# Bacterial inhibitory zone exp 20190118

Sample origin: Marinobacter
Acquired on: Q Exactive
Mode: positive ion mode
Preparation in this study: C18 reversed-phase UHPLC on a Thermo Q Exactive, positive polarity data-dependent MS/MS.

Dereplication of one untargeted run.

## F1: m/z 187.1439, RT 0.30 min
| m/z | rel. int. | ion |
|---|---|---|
| 55.0547 | 3 |  |
| 58.0656 | 83 | C3H8N+ |
| 70.0654 | 9 | C4H8N+ |
| 71.0494 | 3 |  |
| 82.0654 | 3 |  |
| 88.0758 | 9 | C4H10NO+ |
| 98.0966 | 6 | C6H12N+ |
| 112.0757 | 8 | C6H10NO+ |
| 124.0370 | 3 |  |
| 124.1121 | 10 | C8H14N+ |
| 151.1229 | 6 | C9H15N2+ |
| 169.1336 | 11 | C9H17N2O+ |
| 170.1410 | 3 |  |
| 187.1441 | 100 | precursor |
Annotation: The ion is C9H19N2O2+.

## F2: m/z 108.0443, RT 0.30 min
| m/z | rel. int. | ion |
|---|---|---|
| 53.0391 | 30 | C4H5+ |
| 55.0184 | 11 | C3H3O+ |
| 67.9352 | 4 |  |
| 68.0135 | 12 | C3H2NO+ |
| 72.9374 | 2 |  |
| 79.0180 | 1 |  |
| 79.0543 | 2 |  |
| 80.0496 | 40 | C5H6N+ |
| 81.0337 | 5 | C5H5O+ |
| 81.0450 | 7 |  |
| 90.9477 | 2 |  |
| 95.0491 | 3 |  |
| 96.0444 | 3 |  |
| 108.0444 | 100 | precursor |
Annotation: The ion is C6H6NO+.

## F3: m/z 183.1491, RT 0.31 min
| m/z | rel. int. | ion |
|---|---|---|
| 58.0656 | 14 | C3H8N+ |
| 81.0699 | 29 | C6H9+ |
| 82.0653 | 28 | C5H8N+ |
| 93.0700 | 4 | C7H9+ |
| 96.0807 | 4 | C6H10N+ |
| 99.0917 | 9 | C5H11N2+ |
| 113.9635 | 13 |  |
| 121.1012 | 9 | C9H13+ |
| 126.0910 | 11 | C7H12NO+ |
| 127.0874 | 4 | C6H11N2O+ |
| 131.9738 | 4 |  |
| 138.1277 | 69 | C9H16N+ |
| 155.1546 | 4 | C9H19N2+ |
| 183.1491 | 100 | precursor |
Annotation: The ion is C10H19N2O+.

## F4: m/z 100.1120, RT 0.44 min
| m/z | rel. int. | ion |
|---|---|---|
| 55.0547 | 55 | C4H7+ |
| 56.0499 | 2 |  |
| 56.0580 | 1 |  |
| 57.0578 | 4 |  |
| 58.9609 | 2 |  |
| 59.9408 | 2 |  |
| 70.0654 | 23 | C4H8N+ |
| 71.0732 | 4 |  |
| 72.0810 | 25 | C4H10N+ |
| 72.9374 | 4 |  |
| 83.0856 | 100 | C6H11+ |
| 84.0888 | 4 |  |
| 90.9477 | 2 |  |
| 100.1120 | 24 | precursor |
Annotation: C6H14N+; most likely C6H13N as [M+H]+. No structure assigned. Likely class: Organonitrogen compounds.
Chance of each structure for C6H13N [M+H]+: 0.12 Cyclohexylamine, NC1CCCCC1; 0.04 2,2,3,3-tetramethylaziridine, CC1(C)NC1(C)C; 0.84 none of these

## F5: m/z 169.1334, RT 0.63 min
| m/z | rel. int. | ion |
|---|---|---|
| 70.0654 | 100 | C4H8N+ |
| 79.9267 | 5 |  |
| 80.9759 | 6 |  |
| 94.0647 | 9 | C6H8N+ |
| 112.0990 | 8 |  |
| 135.0013 | 7 |  |
| 137.1074 | 14 | C8H13N2+ |
| 151.1224 | 7 | C9H15N2+ |
| 166.9913 | 7 |  |
| 169.1335 | 92 | precursor |
Annotation: The ion is C9H17N2O+.

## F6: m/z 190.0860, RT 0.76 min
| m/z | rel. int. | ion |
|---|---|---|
| 73.0288 | 7 | C3H5O2+ |
| 74.0603 | 11 | C3H8NO+ |
| 118.0651 | 48 | C8H8N+ |
| 130.0652 | 100 | C9H8N+ |
| 144.0806 | 86 | C10H10N+ |
| 145.0836 | 5 |  |
| 172.0753 | 29 | C11H10NO+ |
| 190.0863 | 30 | precursor |
Annotation: C11H12NO2+; most likely C11H11NO2 as [M+H]+. No structure assigned. Likely class: Indoles and derivatives.
Chance of each structure for C11H11NO2 [M+H]+: 0.25 2-hydroxy-3-(1H-indol-3-yl)propanal, O=CC(O)Cc1c[nH]c2ccccc12; 0.05 2-hydroxy-3-(1H-indol-2-yl)propanal, O=CC(O)Cc1cc2ccccc2[nH]1; 0.70 none of these

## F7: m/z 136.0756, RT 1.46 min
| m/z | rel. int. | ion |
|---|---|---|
| 55.9349 | 5 |  |
| 63.9821 | 2 |  |
| 70.9490 | 2 |  |
| 90.9478 | 4 |  |
| 91.0543 | 100 | C7H7+ |
| 92.0577 | 6 |  |
| 98.0181 | 2 |  |
| 136.0755 | 23 | precursor |
Annotation: The ion is C8H10NO+. Likely class: Benzene and substituted derivatives.

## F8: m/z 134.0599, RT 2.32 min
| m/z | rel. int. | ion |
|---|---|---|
| 74.9379 | 5 |  |
| 79.0544 | 4 | C6H7+ |
| 105.0697 | 3 |  |
| 106.0652 | 11 | C7H8N+ |
| 134.0601 | 100 | precursor |
Annotation: C8H8NO+; most likely C8H7NO as [M+H]+. No structure assigned.
Chance of each structure: 0.48 2-Oxindole, O=C1Cc2ccccc2N1 as [M+H]+; 0.08 1-methylfuro[3,4-c]pyridine, Cc1occ2cnccc12 as [M+H]+; 0.07 2-Amino-3-methylbenzoic acid, Cc1cccc(C(=O)O)c1N as [M+H-H2O]+; 0.37 none of these

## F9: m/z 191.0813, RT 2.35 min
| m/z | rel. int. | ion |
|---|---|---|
| 56.9251 | 4 |  |
| 120.0807 | 100 | C8H10N+ |
| 146.0597 | 12 | C9H8NO+ |
| 163.0865 | 26 | C9H11N2O+ |
| 167.9773 | 7 |  |
| 191.0825 | 7 | precursor |
Annotation: C10H11N2O2+; most likely C10H10N2O2 as [M+H]+. No structure assigned.
Chance of each structure for C10H10N2O2 [M+H]+: 0.28 5-benzylhydantoin, O=C1NC(=O)C(Cc2ccccc2)N1; 0.72 none of these

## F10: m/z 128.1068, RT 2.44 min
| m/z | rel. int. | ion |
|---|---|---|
| 55.0547 | 28 | C4H7+ |
| 59.0397 | 2 |  |
| 68.9430 | 3 |  |
| 83.0856 | 100 | C6H11+ |
| 84.0888 | 3 |  |
| 86.9557 | 5 |  |
| 87.9446 | 3 |  |
| 105.0029 | 4 |  |
| 118.0340 | 3 |  |
| 128.1069 | 50 | precursor |
Annotation: The ion is C7H14NO+.

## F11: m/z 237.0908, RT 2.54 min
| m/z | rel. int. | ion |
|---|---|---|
| 117.9535 | 5 |  |
| 153.0697 | 14 | C12H9+ |
| 165.0701 | 25 | C13H9+ |
| 166.0778 | 37 | C13H10+• |
| 170.0724 | 18 | C12H10O+• |
| 181.0658 | 9 | C13H9O+ |
| 181.1010 | 18 | C14H13+ |
| 190.0775 | 8 | C15H10+• |
| 191.0849 | 31 | C15H11+ |
| 194.0727 | 32 | C14H10O+• |
| 208.0883 | 10 | C15H12O+• |
| 209.0961 | 20 | C15H13O+ |
| 237.0906 | 100 | precursor |
Annotation: The ion is C16H13O2+.

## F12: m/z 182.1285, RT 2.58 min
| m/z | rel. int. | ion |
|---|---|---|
| 57.0703 | 10 | C4H9+ |
| 96.0445 | 6 | C5H6NO+ |
| 98.0716 | 6 | C4H8N3+ |
| 108.0554 | 29 | C5H6N3+ |
| 113.9638 | 7 |  |
| 126.0666 | 5 | C5H8N3O+ |
| 164.1180 | 18 | C9H14N3+ |
| 176.9799 | 9 |  |
| 182.1288 | 100 | precursor |
Annotation: C9H16N3O+; most likely C9H15N3O as [M+H]+. No structure assigned.
Chance of each structure for C9H15N3O [M+H]+: 0.39 2,2-dimethyl-N-(1-methylpyrazol-3-yl)propanamide, Cn1ccc(NC(=O)C(C)(C)C)n1; 0.61 none of these
